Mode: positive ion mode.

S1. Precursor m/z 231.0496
strong (>30%): 69.034 [C4H5O+] 85.028 [C4H5O2+] 81.033 [C5H5O+] 99.044 [C5H7O2+] 109.028 [C6H5O2+] 87.008 [C3H3O3+] 127.039 [C6H7O3+]
medium (5-30%): 71.049 [C4H7O+] 97.028 [C5H5O2+] 53.039 [C4H5+] 213.039 [C9H9O6+ loss of H2O] 57.034 [C3H5O+]
weak (<5%): 186.106 105.018 88.021 158.798 81.070 147.044
Assignment: Composition C9H11O7+; not identified further. Estimated probability 0.99. RT = 264 s

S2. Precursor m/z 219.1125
strong (>30%): 160.075 [C10H10NO+ loss of C2H5NO] 202.086 [C12H12NO2+ loss of NH3] 173.100
medium (5-30%): 131.049 [C9H7O+ loss of C3H8N2O] 87.100 86.096 159.092 [C10H11N2+ loss of C2H4O2] 116.034 104.034 132.081 [C9H10N+ loss of C3H5NO2] 170.060 [C11H8NO+ loss of CH7NO] 72.081 [C4H10N+] 172.096 117.038 105.038 202.121 155.090 113.043
weak (<5%): 112.039 [C5H6NO2+] 89.107 189.091 158.797
Assignment: Likely formula C12H14N2O2 ([M+H]+, ion C12H15N2O2+). Estimated probability 0.92. RT = 263 s.
Candidates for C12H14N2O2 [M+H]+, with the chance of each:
0.15 2-(1H-indol-3-ylmethylamino)propanoic acid, CC(NCc1c[nH]c2ccccc12)C(=O)O
0.85 other

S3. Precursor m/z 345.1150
strong (>30%): 345.115 [C13H22NaO9+ (precursor)] 301.126 [C12H22NaO7+ loss of CO2]
medium (5-30%): 153.079 152.075 259.115 [C10H20NaO6+ loss of C3H2O3] 271.042 [C9H12NaO8+ loss of C4H10O]
weak (<5%): 227.053 [C8H12NaO6+] 127.000 [C3H4NaO4+] 167.031 [C6H8NaO4+] 283.115 [C12H20NaO6+ loss of CH2O3] 185.041 [C6H10NaO5+] 241.104 [C10H18NaO5+] 158.798 158.854 263.025
Assignment: Likely formula C13H22O9 ([M+Na]+, ion C13H22NaO9+). Estimated probability 0.97. RT = 263 s.
Candidates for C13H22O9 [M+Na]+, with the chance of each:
0.11 CCCCOC1OC(COC(=O)CC(=O)O)C(O)C(O)C1O (in silico)
0.05 CCC(C)OC1OC(COC(=O)CC(=O)O)C(O)C(O)C1O (in silico)
0.03 CC(C)COC1OC(COC(=O)CC(=O)O)C(O)C(O)C1O (in silico)
0.81 other

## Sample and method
Sample origin: Nicotiana benthamiana
Instrument: Q Exactive
Treatment: fed cinnamic acid-d6
Genotype: transient expression of PmSPS1, KOMT1 and CYP719A26
Dataset: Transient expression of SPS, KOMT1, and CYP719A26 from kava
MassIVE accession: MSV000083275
